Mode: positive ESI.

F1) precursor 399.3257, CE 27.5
95.086 999 C7H11+
191.179 639 C14H23+
135.117 609 C10H15+
107.086 607 C8H11+
121.101 573 C9H13+
81.071 486 C6H9+
93.070 481 C7H9+
109.102 430 C8H13+
399.326 387 C27H43O2+ (precursor)
147.117 366 C11H15+
119.086 359 C9H11+
105.070 315 C8H9+
133.101 311 C10H13+
149.132 245 C11H17+
67.055 239 C5H7+
217.195 222 C16H25+ (C11H18O2 lost)
203.180 208 C15H23+ (C12H20O2 lost)
195.138 194 C12H19O2+
-> The ion is C27H43O2+. Class: Steroids and steroid derivatives. (p = 0.99).
Chance of each structure for C27H44O3 [M+H-H2O]+: 3-Epicabraleahydroxylactone, CC1(C2CCC3(C)C2CCC2C4(C)CCC(O)C(C)(C)C4CCC23C)CCC(=O)O1, p=0.19 | none of these, p=0.81

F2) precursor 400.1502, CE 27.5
355.129 999 C19H19N2O5+ (CH3NO lost)
146.060 316 C9H8NO+
147.068 196 C9H9NO+•
400.151 196 C20H22N3O6+ (precursor)
315.134 194 C17H19N2O4+ (C3H3NO2 lost)
135.068 183 C8H9NO+•
281.129 158 C17H17N2O2+ (C3H5NO4 lost)
269.128 156 C16H17N2O2+ (C4H5NO4 lost)
119.073 146 C8H9N+•
309.123 135 C18H17N2O3+ (C2H5NO3 lost)
134.060 126 C8H8NO+
163.039 80 C9H7O3+
270.112 79
107.049 63 C7H7O+
252.102 58 C16H14NO2+ (C4H8N2O4 lost)
131.073 47
130.065 46 C9H8N+
298.108 44 C17H16NO4+ (C3H6N2O2 lost)
-> Ion formula probably C20H22N3O6+. (p = 0.83).

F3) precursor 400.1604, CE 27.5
163.039 999 C9H7O3+
145.065 579 C10H9O+
209.081 541 C11H13O4+ (C7H13NO5 lost)
191.070 491 C11H11O3+
163.076 429 C10H11O2+
123.044 293 C7H7O2+
117.070 265 C9H9+
238.144 221 C13H20NO3+ (C5H6O6 lost)
400.160 212 C18H26NO9+ (precursor)
208.061 206 C10H10NO4+ (C8H16O5 lost)
135.044 199 C8H7O2+
111.044 181 C6H7O2+
149.060 168 C9H9O2+
167.070 143 C9H11O3+
138.055 130 C7H8NO2+
208.098 122
165.056 120 C9H9O3+
120.081 118 C8H10N+
-> The ion is C18H26NO9+. (p = 0.94).

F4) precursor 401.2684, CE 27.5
401.269 999 C25H37O4+ (precursor)
91.055 535 C7H7+
131.086 481 C10H11+
81.071 422 C6H9+
369.242 388 C24H33O3+ (CH4O lost)
129.070 386 C10H9+
143.086 386 C11H11+
67.055 380 C5H7+
117.070 374 C9H9+
105.070 352 C8H9+
351.232 315 C24H31O2+ (CH6O2 lost)
79.055 305 C6H7+
55.055 293 C4H7+
93.070 287 C7H9+
145.101 273 C11H13+
95.086 242 C7H11+
157.101 210 C12H13+
69.071 206 C5H9+
-> The ion is C25H37O4+. (p = 0.99).

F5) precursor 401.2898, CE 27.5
57.071 999 C4H9+
71.086 755 C5H11+
95.086 703 C7H11+
239.237 508 C16H31O+ (C6H10O5 lost)
81.071 498 C6H9+
85.102 409 C6H13+
83.086 383 C6H11+
109.102 371 C8H13+
67.055 332 C5H7+
85.029 211 C4H5O2+
69.071 192 C5H9+
97.029 185 C5H5O2+
97.102 183 C7H13+
123.117 148 C9H15+
55.055 122 C4H7+
127.039 108 C6H7O3+
137.133 95 C10H17+
81.034 84 C5H5O+
-> The ion is C22H41O6+. (p = 1.00).

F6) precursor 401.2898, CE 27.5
57.071 999 C4H9+
71.086 755 C5H11+
95.086 700 C7H11+
81.071 466 C6H9+
85.102 408 C6H13+
239.237 363 C16H31O+ (C6H10O5 lost)
67.055 347 C5H7+
83.086 346 C6H11+
109.102 326 C8H13+
85.029 274 C4H5O2+
81.034 257 C5H5O+
69.034 236 C4H5O+
127.039 228 C6H7O3+
69.071 203 C5H9+
97.102 173 C7H13+
123.117 160 C9H15+
97.029 153 C5H5O2+
55.055 142 C4H7+
-> The ion is C22H41O6+. (p = 1.00).

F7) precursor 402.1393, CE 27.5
96.045 999 C5H6NO+
154.086 380 C8H12NO2+
85.029 57 C4H5O2+
81.034 51 C5H5O+
127.039 49 C6H7O3+
69.034 44 C4H5O+
109.029 35
87.008 29
136.076 24
97.029 23
402.140 22 C17H24NO10+ (precursor)
-> Ion formula probably C17H24NO10+. (p = 0.58).

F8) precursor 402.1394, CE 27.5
96.045 999 C5H6NO+
154.086 623 C8H12NO2+
85.029 77 C4H5O2+
81.034 61 C5H5O+
69.034 50 C4H5O+
127.039 49 C6H7O3+
136.076 46 C8H10NO+
109.029 34
97.029 31
87.008 30
59.050 25
159.029 21
-> Ion formula probably C17H24NO10+. (p = 0.58).

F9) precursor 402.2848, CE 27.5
69.071 999 C5H9+
81.071 903 C6H9+
79.055 796 C6H7+
55.055 789 C4H7+
67.055 764 C5H7+
286.201 687
97.101 652 C7H13+
93.070 566 C7H9+
107.086 562 C8H11+
125.097 523 C8H13O+
95.086 511 C7H11+
105.070 506 C8H9+
91.055 459 C7H7+
133.101 451 C10H13+
275.202 424 C18H27O2+ (C3H13NO4 lost)
189.112 387 C9H17O4+
227.128 381 C12H19O4+ (C9H21NO2 lost)
268.191 379 C15H26NO3+ (C6H14O3 lost)
-> The ion is C21H40NO6+. (p = 1.00).

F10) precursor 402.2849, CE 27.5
81.071 999 C6H9+
69.071 953 C5H9+
67.055 943 C5H7+
69.909 769
105.070 669 C8H9+
55.055 606 C4H7+
79.055 581 C6H7+
107.086 578 C8H11+
93.070 562 C7H9+
286.201 543 C15H28NO4+ (C6H12O2 lost)
91.055 516 C7H7+
275.199 470
119.086 451 C9H11+
117.070 448 C9H9+
125.096 433 C8H13O+
227.128 404 C12H19O4+ (C9H21NO2 lost)
97.102 399 C7H13+
133.101 398 C10H13+
-> The ion is C21H40NO6+. (p = 1.00).

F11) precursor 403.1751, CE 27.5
137.060 999 C8H9O2+
193.086 542 C11H13O3+
147.044 436 C9H7O2+
151.039 383 C8H7O3+
219.102 364 C13H15O3+ (C9H12O4 lost)
139.039 255 C7H7O3+
359.148 169
187.075 131 C12H11O2+
179.070 124 C10H11O3+
69.896 91
177.055 87 C10H9O3+
176.047 79
385.164 73 C22H25O6+ (H2O lost)
175.076 69 C11H11O2+
81.071 68 C6H9+
91.055 66 C7H7+
343.117 63 C19H19O6+ (C3H8O lost)
221.081 61 C12H13O4+ (C10H14O3 lost)
-> C22H27O7+; most likely C22H26O7 as [M+H]+. No structure assigned. (p = 0.72).

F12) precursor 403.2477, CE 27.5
215.143 999 C15H19O+ (C9H16O4 lost)
55.055 828 C4H7+
367.227 672 C24H31O3+ (2 H2O lost)
97.102 637 C7H13+
125.096 565 C8H13O+
385.237 554 C24H33O4+ (H2O lost)
189.112 535 C9H17O4+
79.055 511 C6H7+
67.055 506 C5H7+
81.071 400 C6H9+
107.086 362 C8H11+
83.086 352 C6H11+
117.070 321 C9H9+
91.055 299 C7H7+
403.248 279 C24H35O5+ (precursor)
131.086 273 C10H11+
105.070 252 C8H9+
129.070 252 C10H9+
-> The ion is C24H35O5+. (p = 0.99).

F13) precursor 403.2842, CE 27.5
403.284 999 C25H39O4+ (precursor)
105.070 520 C8H9+
91.055 499 C7H7+
119.086 369 C9H11+
131.086 354 C10H11+
81.071 313 C6H9+
67.055 300 C5H7+
79.055 280 C6H7+
93.070 243 C7H9+
371.258 239 C24H35O3+ (CH4O lost)
145.101 221 C11H13+
133.101 200 C10H13+
95.086 193 C7H11+
353.247 192 C24H33O2+ (CH6O2 lost)
117.070 190 C9H9+
55.055 171 C4H7+
107.086 138 C8H11+
69.071 132 C5H9+
-> The ion is C25H39O4+. (p = 1.00).

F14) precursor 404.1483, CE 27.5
76.022 999 C2H6NS+
97.065 918 C6H9O+
179.048 653 C5H11N2O3S+
162.022 440 C5H8NO3S+
84.045 399 C4H6NO+
116.017 268 C4H6NOS+
130.050 232 C5H8NO3+
233.059 206 C8H13N2O4S+ (C8H13NO3 lost)
58.996 186 C2H3S+
308.091 182 C10H18N3O6S+ (C6H8O lost)
142.032 132 C6H8NOS+
79.055 117 C6H7+
404.152 114 C16H26N3O7S+ (precursor)
144.011 77 C5H6NO2S+
86.991 52 C3H3OS+
291.065 51 C10H15N2O6S+ (C6H11NO lost)
170.027 47 C7H8NO2S+
163.039 45 C9H7O3+
-> C16H26N3O7S+; most likely C16H25N3O7S as [M+H]+. No structure assigned. Class: Carboxylic acids and derivatives. (p = 0.92).

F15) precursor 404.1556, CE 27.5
110.060 999 C6H8NO+
152.071 331 C8H10NO2+
85.029 218 C4H5O2+
134.060 218 C8H8NO+
69.034 183 C4H5O+
106.066 183 C7H8N+
242.102 158 C11H16NO5+ (C6H10O5 lost)
97.029 143 C5H5O2+
115.040 84 C5H7O3+
272.113 84 C12H18NO6+ (C5H8O4 lost)
109.052 81
200.074 75
122.060 71 C7H8NO+
124.040 70 C6H6NO2+
133.050 66 C5H9O4+
87.045 63 C4H7O2+
257.096 57
57.034 55 C3H5O+
-> C17H26NO10+; most likely C17H25NO10 as [M+H]+. No structure assigned. (p = 0.97).

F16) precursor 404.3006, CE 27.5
67.055 999 C5H7+
93.071 904 C7H9+
81.070 776 C6H9+
79.055 659 C6H7+
55.055 639 C4H7+
105.070 562 C8H9+
91.055 544 C7H7+
95.086 516 C7H11+
107.086 438 C8H11+
269.175 425
131.086 397 C10H11+
119.086 347 C9H11+
69.071 339 C5H9+
99.081 319 C6H11O+
97.102 290 C7H13+
351.253 272 C21H35O4+ (2 H2O + NH3 lost)
129.070 269 C10H9+
95.050 267 C6H7O+
-> C21H42NO6+; most likely C21H38O6 as [M+NH4]+. No structure assigned. (p = 0.94).

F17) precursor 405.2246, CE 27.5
405.225 999 C21H34NaO6+ (precursor)
387.214 619 C21H32NaO5+ (H2O lost)
331.262 62
388.218 48
307.151 47 C15H24NaO5+ (C6H10O lost)
67.055 46 C5H7+
81.070 40 C6H9+
69.071 33 C5H9+
91.055 33 C7H7+
107.086 33 C8H11+
93.070 31 C7H9+
105.070 31 C8H9+
71.043 30
95.086 30 C7H11+
135.117 26 C10H15+
79.055 25 C6H7+
119.086 25 C9H11+
133.101 25 C10H13+
-> C21H34NaO6+; most likely C21H34O6 as [M+Na]+. No structure assigned. (p = 0.96).

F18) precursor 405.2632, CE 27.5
67.055 999 C5H7+
93.070 888 C7H9+
91.055 881 C7H7+
79.055 878 C6H7+
81.071 878 C6H9+
105.070 853 C8H9+
405.263 837 C24H37O5+ (precursor)
95.086 663 C7H11+
119.086 632 C9H11+
131.086 616 C10H11+
107.086 563 C8H11+
145.101 474 C11H13+
117.070 420 C9H9+
369.243 392 C24H33O3+ (2 H2O lost)
55.055 390 C4H7+
69.034 373 C4H5O+
129.070 361 C10H9+
121.101 358 C9H13+
-> The ion is C24H37O5+. (p = 0.99).

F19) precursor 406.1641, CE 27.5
259.111 999 C11H19N2O3S+ (C5H9NO4 lost)
84.045 327 C4H6NO+
76.022 297 C2H6NS+
116.017 293 C4H6NOS+
162.022 267 C5H8NO3S+
81.071 247 C6H9+
156.084 240 C8H14NS+
58.996 165 C2H3S+
98.097 157 C6H12N+
174.095 157 C8H16NOS+
156.102 137 C8H14NO2+
144.012 104 C5H6NO2S+
179.048 100 C5H11N2O3S+
130.050 99 C5H8NO3+
157.068 95 C8H13OS+
56.050 92 C3H6N+
86.991 92 C3H3OS+
113.042 88 C6H9S+
-> C16H28N3O7S+; most likely C16H27N3O7S as [M+H]+. No structure assigned. (p = 0.93).
Chance of each structure for C16H27N3O7S [M+H]+: CCCC(CC=O)SCC(NC(=O)CCC(N)C(=O)O)C(=O)NCC(=O)O, p=0.30 | none of these, p=0.70

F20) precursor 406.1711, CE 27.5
153.055 999 C8H9O3+
195.065 821 C10H11O4+
227.092 96 C11H15O5+ (C6H13NO5 lost)
85.029 82 C4H5O2+
259.111 81
167.071 57 C9H11O3+
97.029 39
81.071 37
125.060 32
55.019 30
84.045 30
168.074 27
69.034 24
107.049 24
116.017 24
154.058 24
91.055 20
-> C17H28NO10+; most likely C17H24O10 as [M+NH4]+. No structure assigned. Class: Organooxygen compounds. (p = 0.96).

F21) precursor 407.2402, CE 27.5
407.240 999 C21H36NaO6+ (precursor)
389.230 626 C21H34NaO5+ (H2O lost)
229.123 47
67.055 35 C5H7+
81.071 34 C6H9+
91.055 25
307.153 23
95.086 22
93.070 20
79.055 18
105.070 18
107.086 18
109.101 18
69.071 17
131.085 15
57.034 14
56.965 13
-> C21H36NaO6+; most likely C21H36O6 as [M+Na]+. No structure assigned. (p = 0.97).

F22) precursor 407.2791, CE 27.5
81.071 999 C6H9+
67.055 861 C5H7+
95.086 679 C7H11+
93.070 653 C7H9+
105.070 615 C8H9+
91.055 608 C7H7+
79.055 559 C6H7+
131.086 387 C10H11+
107.086 376 C8H11+
119.086 376 C9H11+
69.071 363 C5H9+
371.258 363 C24H35O3+ (2 H2O lost)
407.279 343 C24H39O5+ (precursor)
55.055 342 C4H7+
69.034 320 C4H5O+
81.034 306 C5H5O+
389.269 278 C24H37O4+ (H2O lost)
109.102 277 C8H13+
-> The ion is C24H39O5+. (p = 1.00).

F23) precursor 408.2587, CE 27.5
346.223 999 C17H32NO6+ (C2H6O2 lost)
193.159 737 C13H21O+
109.102 477 C8H13+
121.101 387 C9H13+
119.086 384 C9H11+
133.102 354 C10H13+
175.148 346 C13H19+
107.086 318 C8H11+
135.117 293 C10H15+
95.086 290 C7H11+
98.060 263
85.029 243 C4H5O2+
81.070 237 C6H9+
151.112 208 C10H15O+
105.070 205 C8H9+
137.096 187 C9H13O+
86.061 186
236.164 186
-> The ion is C19H38NO8+. (p = 1.00).

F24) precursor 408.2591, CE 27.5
346.223 999 C17H32NO6+ (C2H6O2 lost)
193.159 558 C13H21O+
109.102 447 C8H13+
98.061 392
175.148 355 C13H19+
81.071 339 C6H9+
133.101 298 C10H13+
135.117 267 C10H15+
95.086 247 C7H11+
86.061 241
121.101 237 C9H13+
107.086 227 C8H11+
236.166 217
85.029 215 C4H5O2+
105.070 203 C8H9+
151.112 203 C10H15O+
119.086 202 C9H11+
67.055 201 C5H7+
-> The ion is C19H38NO8+. (p = 1.00).

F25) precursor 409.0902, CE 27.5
257.044 999 C14H9O5+ (C8H8O3 lost)
409.092 530 C22H17O8+ (precursor)
245.044 178 C13H9O5+ (C9H8O3 lost)
341.091 132
229.049 118 C13H9O4+ (C9H8O4 lost)
323.080 111
287.055 103 C15H11O6+ (C7H6O2 lost)
123.044 87 C7H7O2+
147.044 70 C9H7O2+
203.034 67 C11H7O4+
237.028 62
258.051 58
170.027 48
345.191 47
98.976 43
91.055 41 C7H7+
116.986 38
119.049 37
-> C22H17O8+; most likely C22H16O8 as [M+H]+. No structure assigned. Class: Flavonoids. (p = 0.91).
Chance of each structure for C22H17O8 [M]+: Oc1cc(O)c2cc3c4c(c(O)cc3[o+]c2c1)CC(O)C(c1ccc(O)c(O)c1)O4, p=0.14 | none of these, p=0.86

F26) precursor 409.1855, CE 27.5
135.081 999 C9H11O+
247.133 803 C15H19O3+ (C6H10O5 lost)
107.086 544 C8H11+
121.065 481 C8H9O+
229.122 460 C15H17O2+ (C6H12O6 lost)
201.127 458 C14H17O+
219.138 454 C14H19O2+ (C7H10O6 lost)
187.112 449 C13H15O+
83.050 447 C5H7O+
205.122 445 C13H17O2+
163.076 437 C10H11O2+
69.034 289 C4H5O+
93.070 238 C7H9+
91.055 227 C7H7+
173.132 215 C13H17+
105.070 208 C8H9+
119.086 189 C9H11+
159.117 188 C12H15+
-> The ion is C21H29O8+. (p = 0.91).

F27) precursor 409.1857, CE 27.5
135.080 999 C9H11O+
247.133 683 C15H19O3+ (C6H10O5 lost)
121.065 501 C8H9O+
107.086 491 C8H11+
229.122 470 C15H17O2+ (C6H12O6 lost)
205.122 423 C13H17O2+
219.138 390 C14H19O2+ (C7H10O6 lost)
83.050 389 C5H7O+
201.127 374 C14H17O+
163.075 367 C10H11O2+
187.112 358 C13H15O+
69.034 277 C4H5O+
93.070 250 C7H9+
173.132 204 C13H17+
159.117 192 C12H15+
91.055 155 C7H7+
105.070 152 C8H9+
119.086 138 C9H11+
-> The ion is C21H29O8+. (p = 0.91).

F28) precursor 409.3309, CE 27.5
127.039 999 C6H7O3+
69.071 242 C5H9+
83.086 171 C6H11+
391.320 166 C25H43O3+ (H2O lost)
183.102 138 C10H15O3+
57.071 108 C4H9+
55.055 107 C4H7+
97.102 102 C7H13+
71.086 99 C5H11+
81.034 96 C5H5O+
109.029 90 C6H5O2+
115.039 85 C5H7O3+
253.180 75 C15H25O3+ (C10H20O lost)
197.117 65 C11H17O3+
169.086 60 C9H13O3+
111.117 58 C8H15+
55.019 57 C3H3O+
109.101 53 C8H13+
-> The ion is C25H45O4+. (p = 0.97).

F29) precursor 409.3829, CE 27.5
95.086 999 C7H11+
109.102 708 C8H13+
81.071 548 C6H9+
409.384 497 C30H49+ (precursor)
121.102 389 C9H13+
137.133 299 C10H17+
67.055 269 C5H7+
69.071 268 C5H9+
107.086 259 C8H11+
123.117 252 C9H15+
93.070 228 C7H9+
133.101 164 C10H13+
119.086 151 C9H11+
135.117 144 C10H15+
149.133 144 C11H17+
163.149 144 C12H19+
203.180 134 C15H23+
105.070 130 C8H9+
-> The ion is C30H49+. (p = 1.00).

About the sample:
Species named by the depositors: Artocarpus heterophyllus
Mass spectrometer: Q Exactive
Data set: Reference metabolome of Artocarpus heterophyllus, several tissues, redundant spectra removed
